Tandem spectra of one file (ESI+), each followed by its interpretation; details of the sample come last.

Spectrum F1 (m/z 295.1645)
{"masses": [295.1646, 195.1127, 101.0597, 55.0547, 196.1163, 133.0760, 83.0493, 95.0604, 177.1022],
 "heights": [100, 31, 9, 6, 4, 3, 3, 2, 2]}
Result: The ion is C15H23N2O4+. RT 98 s.
Assigned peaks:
- 295.1646 precursor
- 195.1127 C10H15N2O2+
- 177.1022 C10H13N2O+
- 133.0760 C8H9N2+
- 101.0597 C5H9O2+
- 95.0604 C5H7N2+
- 83.0493 C5H7O+
- 55.0547 C4H7+

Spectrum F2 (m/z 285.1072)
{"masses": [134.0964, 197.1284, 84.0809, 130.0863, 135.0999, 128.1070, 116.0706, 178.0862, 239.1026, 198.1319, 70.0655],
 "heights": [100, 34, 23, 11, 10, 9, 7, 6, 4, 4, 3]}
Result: Ion C12H17N2O6+; neutral C12H16N2O6, RDBE 6; structure open. RT 99 s.
Assigned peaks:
- 239.1026 C11H15N2O4+ (CH2O2 lost)
- 197.1284 C10H17N2O2+ (C2O4 lost)
- 178.0862 C10H12NO2+
- 134.0964 C9H12N+
- 130.0863 C6H12NO2+
- 128.1070 C7H14NO+
- 116.0706 C5H10NO2+
- 84.0809 C5H10N+

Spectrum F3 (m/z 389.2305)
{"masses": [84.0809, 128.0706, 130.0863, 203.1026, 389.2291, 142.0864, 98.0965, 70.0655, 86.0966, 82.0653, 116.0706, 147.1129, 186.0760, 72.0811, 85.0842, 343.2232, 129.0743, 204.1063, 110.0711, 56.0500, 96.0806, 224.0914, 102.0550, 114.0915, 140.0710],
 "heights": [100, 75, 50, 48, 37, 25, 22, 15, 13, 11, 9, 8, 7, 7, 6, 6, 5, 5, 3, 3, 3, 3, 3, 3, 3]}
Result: C18H33N2O7+; most likely C18H32N2O7 as [M+H]+. No structure assigned. RT 99 s.
Assigned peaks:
- 389.2291 precursor
- 343.2232 C17H31N2O5+ (CH2O2 lost)
- 203.1026 C8H15N2O4+
- 186.0760 C8H12NO4+
- 147.1129 C6H15N2O2+
- 142.0864 C7H12NO2+
- 130.0863 C6H12NO2+
- 128.0706 C6H10NO2+
- 116.0706 C5H10NO2+
- 98.0965 C6H12N+
- 86.0966 C5H12N+
- 84.0809 C5H10N+
- 82.0653 C5H8N+
- 72.0811 C4H10N+
- 70.0655 C4H8N+

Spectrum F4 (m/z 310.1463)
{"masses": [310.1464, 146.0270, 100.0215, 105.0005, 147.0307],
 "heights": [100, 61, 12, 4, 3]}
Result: Best formula C16H23NO3S as [M+H]+; not identified further. RT 101 s.
Assigned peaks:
- 310.1464 precursor
- 146.0270 C5H8NO2S+
- 105.0005 C3H5O2S+
- 100.0215 C4H6NS+

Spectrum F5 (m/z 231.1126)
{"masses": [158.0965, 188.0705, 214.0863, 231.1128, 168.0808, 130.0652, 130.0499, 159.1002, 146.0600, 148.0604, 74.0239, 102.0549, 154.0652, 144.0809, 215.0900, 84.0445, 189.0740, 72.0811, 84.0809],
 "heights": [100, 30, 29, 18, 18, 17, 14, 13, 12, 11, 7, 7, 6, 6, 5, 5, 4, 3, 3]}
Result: Putatively Tetrahydroharman-3-carboxylic acid (C13H14N2O2, [M+H]+): CC1NC(C(=O)O)Cc2c1[nH]c1ccccc21. RT 102 s.
Assigned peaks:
- 231.1128 precursor
- 214.0863 C13H12NO2+ (NH3 lost)
- 188.0705 C11H10NO2+ (C2H5N lost)
- 168.0808 C12H10N+ (CH5NO2 lost)
- 158.0965 C11H12N+ (C2H3NO2 lost)
- 154.0652 C11H8N+ (C2H7NO2 lost)
- 146.0600 C9H8NO+ (C4H7NO lost)
- 144.0809 C10H10N+ (C3H5NO2 lost)
- 130.0652 C9H8N+ indolylmethyl (quinolinium)
- 102.0549 C4H8NO2+
- 74.0239 C2H4NO2+

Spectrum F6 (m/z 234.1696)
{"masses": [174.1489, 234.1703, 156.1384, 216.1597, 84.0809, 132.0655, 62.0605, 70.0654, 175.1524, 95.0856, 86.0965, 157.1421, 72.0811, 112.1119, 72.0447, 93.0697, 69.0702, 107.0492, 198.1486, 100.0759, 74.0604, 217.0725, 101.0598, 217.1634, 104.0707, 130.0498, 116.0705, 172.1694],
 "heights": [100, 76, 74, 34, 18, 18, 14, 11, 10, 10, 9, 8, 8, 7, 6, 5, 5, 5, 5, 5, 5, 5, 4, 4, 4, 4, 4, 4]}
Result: The ion is C11H24NO4+. RT 103 s.
Assigned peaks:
- 234.1703 precursor
- 216.1597 C11H22NO3+ (H2O lost)
- 198.1486 C11H20NO2+ (2 H2O lost)
- 174.1489 C9H20NO2+ (C2H4O2 lost)
- 156.1384 C9H18NO+ (C2H6O3 lost)
- 132.0655 C5H10NO3+
- 112.1119 C7H14N+
- 107.0492 C7H7O+
- 100.0759 C5H10NO+
- 95.0856 C7H11+
- 93.0697 C7H9+
- 86.0965 C5H12N+
- 84.0809 C5H10N+
- 74.0604 C3H8NO+
- 72.0811 C4H10N+
- 72.0447 C3H6NO+
- 70.0654 C4H8N+
- 69.0702 C5H9+
- 62.0605 C2H8NO+

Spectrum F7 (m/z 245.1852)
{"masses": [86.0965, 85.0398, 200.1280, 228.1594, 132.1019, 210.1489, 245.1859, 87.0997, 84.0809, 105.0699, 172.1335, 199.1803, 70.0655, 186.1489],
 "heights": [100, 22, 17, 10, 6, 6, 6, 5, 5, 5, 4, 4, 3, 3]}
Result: C12H25N2O3+; most likely C12H24N2O3 as [M+H]+. No structure assigned. Class: Carboxylic acids and derivatives. RT 105 s.
Candidates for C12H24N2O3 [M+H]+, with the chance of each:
- 0.07 H-Leu-Ile-OH, CCC(C)C(NC(=O)C(N)CC(C)C)C(=O)O
- 0.05 Leucylleucine, CC(C)CC(N)C(=O)NC(CC(C)C)C(=O)O
- 0.88 not listed
Assigned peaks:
- 245.1859 precursor
- 228.1594 C12H22NO3+ (NH3 lost)
- 210.1489 C12H20NO2+ (H2O + NH3 lost)
- 200.1280 C10H18NO3+ (C2H7N lost)
- 132.1019 C6H14NO2+
- 105.0699 C8H9+
- 86.0965 C5H12N+
- 85.0398 C3H5N2O+
- 84.0809 C5H10N+

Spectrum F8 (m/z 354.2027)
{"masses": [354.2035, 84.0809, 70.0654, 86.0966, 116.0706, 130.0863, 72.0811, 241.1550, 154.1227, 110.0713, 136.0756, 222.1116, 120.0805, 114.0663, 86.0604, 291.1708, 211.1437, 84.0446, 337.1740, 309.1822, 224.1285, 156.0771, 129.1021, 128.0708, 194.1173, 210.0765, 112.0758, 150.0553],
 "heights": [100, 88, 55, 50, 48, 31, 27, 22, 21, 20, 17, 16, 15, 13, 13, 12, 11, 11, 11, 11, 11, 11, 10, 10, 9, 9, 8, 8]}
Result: Ion formula probably C17H28N3O5+. This ion alone may not settle the call. RT 106 s.
Assigned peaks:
- 354.2035 precursor
- 337.1740 C17H25N2O5+ (NH3 lost)
- 309.1822 C16H25N2O4+ (CH3NO lost)
- 291.1708 C16H23N2O3+ (CH5NO2 lost)
- 241.1550 C12H21N2O3+
- 224.1285 C12H18NO3+
- 222.1116 C12H16NO3+
- 211.1437 C11H19N2O2+
- 210.0765 C10H12NO4+
- 194.1173 C11H16NO2+
- 156.0771 C6H10N3O2+
- 154.1227 C9H16NO+
- 150.0553 C8H8NO2+
- 136.0756 C8H10NO+
- 130.0863 C6H12NO2+
- 129.1021 C6H13N2O+
- 128.0708 C6H10NO2+
- 120.0805 C8H10N+
- 116.0706 C5H10NO2+
- 114.0663 C4H8N3O+
- 112.0758 C6H10NO+
- 110.0713 C5H8N3+
- 86.0966 C5H12N+
- 86.0604 C4H8NO+
- 84.0809 C5H10N+
- 84.0446 C4H6NO+
- 72.0811 C4H10N+
- 70.0654 C4H8N+

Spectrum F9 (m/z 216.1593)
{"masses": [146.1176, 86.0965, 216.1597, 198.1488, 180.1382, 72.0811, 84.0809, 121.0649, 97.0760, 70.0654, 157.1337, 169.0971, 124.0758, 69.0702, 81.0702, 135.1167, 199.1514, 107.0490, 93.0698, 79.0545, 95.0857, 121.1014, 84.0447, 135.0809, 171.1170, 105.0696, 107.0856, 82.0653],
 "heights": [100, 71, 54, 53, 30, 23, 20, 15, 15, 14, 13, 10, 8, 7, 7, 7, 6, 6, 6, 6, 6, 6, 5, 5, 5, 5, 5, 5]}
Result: The ion is C11H22NO3+. RT 106 s.
Assigned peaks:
- 216.1597 precursor
- 198.1488 C11H20NO2+ (H2O lost)
- 180.1382 C11H18NO+ (2 H2O lost)
- 146.1176 C7H16NO2+ (C4H6O lost)
- 135.1167 C10H15+ (CH7NO3 lost)
- 135.0809 C9H11O+ (C2H11NO2 lost)
- 121.0649 C8H9O+ (C3H13NO2 lost)
- 107.0856 C8H11+
- 107.0490 C7H7O+
- 105.0696 C8H9+
- 95.0857 C7H11+
- 93.0698 C7H9+
- 86.0965 C5H12N+
- 84.0809 C5H10N+
- 84.0447 C4H6NO+
- 82.0653 C5H8N+
- 81.0702 C6H9+
- 79.0545 C6H7+
- 72.0811 C4H10N+
- 70.0654 C4H8N+
- 69.0702 C5H9+

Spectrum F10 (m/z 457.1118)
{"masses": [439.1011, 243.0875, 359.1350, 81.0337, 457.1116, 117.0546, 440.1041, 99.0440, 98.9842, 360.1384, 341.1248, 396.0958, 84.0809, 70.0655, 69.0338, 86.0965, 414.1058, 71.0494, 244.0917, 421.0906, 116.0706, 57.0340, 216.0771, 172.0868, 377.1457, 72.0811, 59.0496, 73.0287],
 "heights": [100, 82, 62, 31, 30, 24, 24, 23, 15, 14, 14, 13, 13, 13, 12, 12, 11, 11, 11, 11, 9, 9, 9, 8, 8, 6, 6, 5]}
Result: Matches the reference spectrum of flavin mononucleotide. Formula C17H21N4O9P, ion [M+H]+, structure OC(Cn1c2nc(=O)[nH]c(=O)c-2nc2cc(C)c(C)cc21)C(O)C(O)COP(=O)(O)O. RT 108 s.
Assigned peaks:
- 457.1116 precursor
- 439.1011 C17H20N4O8P+ (H2O lost)
- 421.0906 C17H18N4O7P+ (2 H2O lost)
- 414.1058 C16H21N3O8P+ (HNCO lost)
- 396.0958 C16H19N3O7P+ (CH3NO2 lost)
- 377.1457 C17H21N4O6+ (HPO3 lost)
- 359.1350 C17H19N4O5+ (H3PO4 lost)
- 216.0771 C11H10N3O2+
- 172.0868 C10H10N3+
- 117.0546 C5H9O3+
- 116.0706 C5H10NO2+
- 99.0440 C5H7O2+
- 98.9842 H4O4P+
- 84.0809 C5H10N+
- 81.0337 C5H5O+
- 72.0811 C4H10N+
- 71.0494 C4H7O+
- 70.0655 C4H8N+
- 69.0338 C4H5O+
- 59.0496 C3H7O+
- 57.0340 C3H5O+

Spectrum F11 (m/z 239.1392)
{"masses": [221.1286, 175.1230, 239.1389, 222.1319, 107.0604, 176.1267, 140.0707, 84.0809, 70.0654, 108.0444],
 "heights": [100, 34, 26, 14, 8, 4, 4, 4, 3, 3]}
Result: C12H19N2O3+; most likely C12H18N2O3 as [M+H]+. No structure assigned. Class: Carboxylic acids and derivatives. RT 109 s.
Assigned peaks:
- 239.1389 precursor
- 221.1286 C12H17N2O2+ (H2O lost)
- 175.1230 C11H15N2+ (CH2O2 + H2O lost)
- 107.0604 C6H7N2+

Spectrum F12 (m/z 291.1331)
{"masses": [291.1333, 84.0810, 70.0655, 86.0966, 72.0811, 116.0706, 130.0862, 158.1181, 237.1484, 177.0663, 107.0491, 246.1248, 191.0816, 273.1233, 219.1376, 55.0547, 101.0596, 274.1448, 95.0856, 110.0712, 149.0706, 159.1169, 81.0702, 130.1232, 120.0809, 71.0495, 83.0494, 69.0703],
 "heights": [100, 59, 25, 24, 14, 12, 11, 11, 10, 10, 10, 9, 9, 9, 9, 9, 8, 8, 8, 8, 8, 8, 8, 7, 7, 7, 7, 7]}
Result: Ion formula probably C15H19N2O4+. RT 110 s.
Assigned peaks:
- 291.1333 precursor
- 273.1233 C15H17N2O3+ (H2O lost)
- 219.1376 C14H19O2+ (CN2O2 lost)
- 191.0816 C10H11N2O2+
- 177.0663 C9H9N2O2+
- 159.1169 C12H15+
- 149.0706 C8H9N2O+
- 130.0862 C6H12NO2+
- 120.0809 C8H10N+
- 116.0706 C5H10NO2+
- 107.0491 C7H7O+
- 101.0596 C5H9O2+
- 95.0856 C7H11+
- 86.0966 C5H12N+
- 84.0810 C5H10N+
- 83.0494 C5H7O+
- 81.0702 C6H9+
- 72.0811 C4H10N+
- 71.0495 C4H7O+
- 70.0655 C4H8N+
- 69.0703 C5H9+
- 55.0547 C4H7+

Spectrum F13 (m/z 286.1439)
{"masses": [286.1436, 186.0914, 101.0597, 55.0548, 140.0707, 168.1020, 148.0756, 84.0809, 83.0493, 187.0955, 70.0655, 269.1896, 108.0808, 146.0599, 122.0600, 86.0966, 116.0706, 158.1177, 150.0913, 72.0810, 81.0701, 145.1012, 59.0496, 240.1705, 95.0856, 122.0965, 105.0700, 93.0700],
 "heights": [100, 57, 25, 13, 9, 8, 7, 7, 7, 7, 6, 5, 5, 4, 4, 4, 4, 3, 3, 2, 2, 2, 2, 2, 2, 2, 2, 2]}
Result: The ion is C17H20NO3+. RT 110 s.
Assigned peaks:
- 286.1436 precursor
- 186.0914 C12H12NO+
- 168.1020 C9H14NO2+
- 150.0913 C9H12NO+
- 148.0756 C9H10NO+
- 146.0599 C9H8NO+
- 140.0707 C7H10NO2+
- 122.0600 C7H8NO+
- 116.0706 C5H10NO2+
- 108.0808 C7H10N+
- 101.0597 C5H9O2+
- 86.0966 C5H12N+
- 84.0809 C5H10N+
- 83.0493 C5H7O+
- 72.0810 C4H10N+
- 70.0655 C4H8N+
- 55.0548 C4H7+

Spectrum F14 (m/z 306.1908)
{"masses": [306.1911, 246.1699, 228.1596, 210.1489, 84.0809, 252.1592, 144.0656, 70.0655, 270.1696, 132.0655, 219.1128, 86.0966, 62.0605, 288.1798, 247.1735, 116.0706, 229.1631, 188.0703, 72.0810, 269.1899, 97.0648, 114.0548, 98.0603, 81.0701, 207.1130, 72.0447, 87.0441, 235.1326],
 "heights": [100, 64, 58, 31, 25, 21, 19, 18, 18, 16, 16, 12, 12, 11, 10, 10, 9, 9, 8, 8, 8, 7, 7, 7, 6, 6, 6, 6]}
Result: C14H28NO6+; most likely C14H27NO6 as [M+H]+. No structure assigned. RT 112 s.
Assigned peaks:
- 306.1911 precursor
- 288.1798 C14H26NO5+ (H2O lost)
- 270.1696 C14H24NO4+ (2 H2O lost)
- 252.1592 C14H22NO3+ (3 H2O lost)
- 246.1699 C12H24NO4+ (C2H4O2 lost)
- 235.1326 C14H19O3+ (H9NO3 lost)
- 228.1596 C12H22NO3+ (C2H6O3 lost)
- 210.1489 C12H20NO2+ (C2H8O4 lost)
- 144.0656 C6H10NO3+
- 132.0655 C5H10NO3+
- 116.0706 C5H10NO2+
- 114.0548 C5H8NO2+
- 98.0603 C5H8NO+
- 97.0648 C6H9O+
- 87.0441 C4H7O2+
- 86.0966 C5H12N+
- 84.0809 C5H10N+
- 81.0701 C6H9+
- 72.0810 C4H10N+
- 72.0447 C3H6NO+
- 70.0655 C4H8N+
- 62.0605 C2H8NO+

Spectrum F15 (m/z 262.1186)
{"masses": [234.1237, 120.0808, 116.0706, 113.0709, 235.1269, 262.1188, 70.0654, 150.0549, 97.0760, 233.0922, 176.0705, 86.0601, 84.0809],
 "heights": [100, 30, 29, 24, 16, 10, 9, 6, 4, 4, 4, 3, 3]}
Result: Ion formula probably C13H16N3O3+. RT 112 s.
Assigned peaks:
- 262.1188 precursor
- 234.1237 C12H16N3O2+ (CO lost)
- 150.0549 C8H8NO2+
- 120.0808 C8H10N+
- 116.0706 C5H10NO2+
- 113.0709 C5H9N2O+
- 70.0654 C4H8N+

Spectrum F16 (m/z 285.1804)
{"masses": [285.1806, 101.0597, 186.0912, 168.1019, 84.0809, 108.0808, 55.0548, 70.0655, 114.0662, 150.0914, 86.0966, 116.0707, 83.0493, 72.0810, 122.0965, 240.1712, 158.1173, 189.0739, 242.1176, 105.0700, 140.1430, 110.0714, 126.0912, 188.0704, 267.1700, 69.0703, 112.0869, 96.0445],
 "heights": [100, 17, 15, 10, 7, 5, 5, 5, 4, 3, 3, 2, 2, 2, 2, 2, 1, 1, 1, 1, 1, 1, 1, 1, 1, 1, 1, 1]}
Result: Ion formula probably C14H25N2O4+. RT 113 s.
Candidates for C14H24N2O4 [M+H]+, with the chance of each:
- 0.13 O=C(O)CCCCN=CCCC=NCCCCC(=O)O (in silico)
- 0.87 not listed
Assigned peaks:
- 285.1806 precursor
- 267.1700 C14H23N2O3+ (H2O lost)
- 186.0912 C12H12NO+ (C2H13NO3 lost)
- 168.1019 C9H14NO2+
- 158.1173 C8H16NO2+
- 150.0914 C9H12NO+
- 140.1430 C9H18N+
- 126.0912 C7H12NO+
- 122.0965 C8H12N+
- 116.0707 C5H10NO2+
- 108.0808 C7H10N+
- 105.0700 C8H9+
- 101.0597 C5H9O2+
- 96.0445 C5H6NO+
- 86.0966 C5H12N+
- 84.0809 C5H10N+
- 83.0493 C5H7O+
- 72.0810 C4H10N+
- 70.0655 C4H8N+
- 69.0703 C5H9+
- 55.0548 C4H7+

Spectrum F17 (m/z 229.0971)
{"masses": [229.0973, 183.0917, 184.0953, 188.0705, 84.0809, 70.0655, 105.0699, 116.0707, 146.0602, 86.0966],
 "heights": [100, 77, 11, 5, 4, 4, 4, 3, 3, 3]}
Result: Ion formula probably C13H13N2O2+. RT 113 s.
Assigned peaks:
- 229.0973 precursor
- 188.0705 C11H10NO2+ (C2H3N lost)
- 183.0917 C12H11N2+ (CH2O2 lost)
- 146.0602 C9H8NO+ (C4H5NO lost)
- 105.0699 C8H9+
- 70.0655 C4H8N+

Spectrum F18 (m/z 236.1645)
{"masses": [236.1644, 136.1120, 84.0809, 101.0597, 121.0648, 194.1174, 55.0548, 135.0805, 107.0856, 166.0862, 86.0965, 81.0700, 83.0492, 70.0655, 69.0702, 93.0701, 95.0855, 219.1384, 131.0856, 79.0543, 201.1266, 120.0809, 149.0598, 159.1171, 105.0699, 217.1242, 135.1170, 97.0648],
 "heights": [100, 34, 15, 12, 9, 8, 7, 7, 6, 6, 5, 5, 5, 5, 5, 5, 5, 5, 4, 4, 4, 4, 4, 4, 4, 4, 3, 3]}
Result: The ion is C14H22NO2+. RT 114 s.
Assigned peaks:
- 236.1644 precursor
- 219.1384 C14H19O2+ (NH3 lost)
- 201.1266 C14H17O+ (H2O + NH3 lost)
- 194.1174 C11H16NO2+ (C3H6 lost)
- 166.0862 C9H12NO2+ (C5H10 lost)
- 159.1171 C12H15+ (C2H7NO2 lost)
- 149.0598 C9H9O2+ (C5H13N lost)
- 136.1120 C9H14N+
- 135.1170 C10H15+
- 135.0805 C9H11O+
- 131.0856 C10H11+
- 121.0648 C8H9O+
- 120.0809 C8H10N+
- 107.0856 C8H11+
- 105.0699 C8H9+
- 101.0597 C5H9O2+
- 97.0648 C6H9O+
- 95.0855 C7H11+
- 93.0701 C7H9+
- 86.0965 C5H12N+
- 84.0809 C5H10N+
- 83.0492 C5H7O+
- 81.0700 C6H9+
- 79.0543 C6H7+
- 70.0655 C4H8N+
- 69.0702 C5H9+
- 55.0548 C4H7+

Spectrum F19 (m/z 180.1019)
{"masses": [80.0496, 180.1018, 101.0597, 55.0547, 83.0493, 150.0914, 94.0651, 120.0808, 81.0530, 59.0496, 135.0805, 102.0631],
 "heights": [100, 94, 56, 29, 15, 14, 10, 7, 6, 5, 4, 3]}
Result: The ion is C10H14NO2+. RT 115 s.
Candidates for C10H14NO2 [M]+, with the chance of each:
- 0.29 carboxybutylpyridinium, O=C(O)CCCC[n+]1ccccc1
- 0.71 not listed
Assigned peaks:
- 180.1018 precursor
- 150.0914 C9H12NO+ (CH2O lost)
- 135.0805 C9H11O+ (CH3NO lost)
- 120.0808 C8H10N+ (C2H4O2 lost)
- 101.0597 C5H9O2+ (C5H5N lost)
- 94.0651 C6H8N+ (C4H6O2 lost)
- 83.0493 C5H7O+ (C5H7NO lost)
- 80.0496 C5H6N+
- 59.0496 C3H7O+
- 55.0547 C4H7+

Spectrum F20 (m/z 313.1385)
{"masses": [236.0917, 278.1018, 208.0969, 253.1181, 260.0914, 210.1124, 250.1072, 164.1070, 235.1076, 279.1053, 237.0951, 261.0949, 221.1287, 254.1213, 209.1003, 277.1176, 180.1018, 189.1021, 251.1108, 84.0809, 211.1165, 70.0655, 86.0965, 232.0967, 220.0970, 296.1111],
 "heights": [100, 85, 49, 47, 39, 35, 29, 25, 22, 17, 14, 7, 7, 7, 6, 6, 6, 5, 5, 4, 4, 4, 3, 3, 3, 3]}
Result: The ion is C14H21N2O6+. RT 116 s.
Assigned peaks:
- 278.1018 C14H16NO5+ (H2O + NH3 lost)
- 277.1176 C14H17N2O4+ (2 H2O lost)
- 260.0914 C14H14NO4+ (2 H2O + NH3 lost)
- 253.1181 C12H17N2O4+ (C2H4O2 lost)
- 250.1072 C13H16NO4+ (CH5NO2 lost)
- 236.0917 C12H14NO4+ (C2H7NO2 lost)
- 235.1076 C12H15N2O3+ (C2H6O3 lost)
- 221.1287 C12H17N2O2+ (C2H4O4 lost)
- 210.1124 C11H16NO3+
- 208.0969 C11H14NO3+
- 189.1021 C11H13N2O+
- 180.1018 C10H14NO2+
- 164.1070 C10H14NO+
- 84.0809 C5H10N+

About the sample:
Species: Mus musculus
Mass spectrometer: Q Exactive
Study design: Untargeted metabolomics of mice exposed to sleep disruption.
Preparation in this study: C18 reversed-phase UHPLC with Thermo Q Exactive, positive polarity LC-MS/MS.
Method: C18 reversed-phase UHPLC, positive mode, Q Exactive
Treatment: sleep disruption (group not specified)
Strain: C57BL/6N
Study: ONR MouseStudy
MassIVE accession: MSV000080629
